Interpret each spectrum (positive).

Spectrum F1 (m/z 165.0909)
79.0544:62
84.9597:50
91.0542:19
103.0541:44
105.0699:735 = C8H9+ loss of C2H4O2
109.0648:37 = C7H9O+ loss of C3H4O
124.0522:27
125.0597:32
133.0647:793 = C9H9O+ loss of CH4O
137.0596:848 = C8H9O2+ loss of C2H4
137.0959:35
141.9780:27
148.0866:28
165.0910:1000 = precursor
Interpretation: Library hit: Isoeugenol; C10H12O2; [M+H]+; Oc1ccc(C=CC)cc1OC. Belongs to Benzenoids / Phenols. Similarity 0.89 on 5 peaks. It comes off at 457 s.

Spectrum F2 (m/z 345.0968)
125.0596:40
133.0647:53
137.0596:338 = C8H9O2+
151.0389:93
151.0752:84 = C9H11O2+
153.0546:120 = C8H9O3+
165.0909:162 = C10H13O2+
171.0802:30
203.1064:78
221.1171:167
312.0627:187 = C17H12O6+•
315.0497:533 = C16H11O7+ loss of C2H6
330.0732:208 = C17H14O7+•
345.0967:1000 = precursor
Interpretation: C18H16O7, [M+H]+: Nevadensin or an isomer (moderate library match). O(C)c1ccc(-c2cc(=O)c3c(O)c(OC)c(O)c(OC)c3o2)cc1. (Phenylpropanoids and polyketides / Flavonoids). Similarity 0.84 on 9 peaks. It comes off at 457 s.

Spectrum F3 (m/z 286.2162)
95.0854:117 = C7H11+
96.0444:239 = C5H6NO+
107.0854:148 = C8H11+
109.1011:92 = C8H13+
121.1010:318 = C9H13+
124.0756:132 = C7H10NO+
135.1165:172 = C10H15+
138.0910:303 = C8H12NO+
152.1068:240 = C9H14NO+
190.1223:126 = C12H16NO+ loss of C7H12
192.1382:118 = C12H18NO+ loss of C7H10
204.1384:143 = C13H18NO+ loss of C6H10
230.1536:125 = C15H20NO+ loss of C4H8
286.2165:1000 = precursor
Interpretation: Ion formula C19H28NO+; adduct and structure open. (p = 0.98). It comes off at 458 s.

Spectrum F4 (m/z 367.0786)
119.1293:11
150.1599:14
267.0634:23 = C14H12NaO4+
316.7144:13
337.0323:83 = C16H10NaO7+ loss of C2H6
352.0555:124 = C17H13NaO7+•
367.0786:1000 = precursor
Interpretation: Likely formula C18H16O7 ([M+Na]+, ion C18H16NaO7+). (p = 0.91). It comes off at 459 s.
Candidates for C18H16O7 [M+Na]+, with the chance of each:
- Ayanin, COc1cc(O)c2c(=O)c(OC)c(-c3ccc(OC)c(O)c3)oc2c1 (0.46)
- Pachypodol, COc1cc(O)c2c(=O)c(OC)c(-c3ccc(O)c(OC)c3)oc2c1 (0.17)
- Panchovillin, COc1cc(-c2coc3cc(O)cc(O)c3c2=O)cc(OC)c1OC (0.06)
- other (0.31)

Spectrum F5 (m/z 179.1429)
83.0856:149 = C6H11+ loss of C6H8O
95.0855:504 = C7H11+ loss of C5H8O
105.0699:186 = C8H9+ loss of C4H10O
107.0855:195 = C8H11+ loss of C4H8O
109.1012:172 = C8H13+ loss of C4H6O
119.0855:417 = C9H11+ loss of C3H8O
121.1011:412 = C9H13+ loss of C3H6O
123.0804:273 = C8H11O+ loss of C4H8
133.1011:166 = C10H13+ loss of C2H6O
135.1167:798 = C10H15+ loss of C2H4O
137.1324:230 = C10H17+ loss of C2H2O
151.1117:236 = C10H15O+ loss of C2H4
161.1324:713 = C12H17+ loss of H2O
179.1430:1000 = precursor
Interpretation: Level 3: related to the [M+H-2H2O]+ ion of Dihydrojasmonic Acid, CCCCCC1C(=O)CCC1CC(=O)O, with +H2 (+2.0157 Da). Ion formula C12H19O+. Suggests two more hydrogens (a reduced form). The scaffold is a hypothesis. It comes off at 462 s.

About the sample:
MS platform: Q Exactive
Preparation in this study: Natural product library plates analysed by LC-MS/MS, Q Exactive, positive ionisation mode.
Run details: method: Q Exactive, positive mode; material: natural product library plate
Title: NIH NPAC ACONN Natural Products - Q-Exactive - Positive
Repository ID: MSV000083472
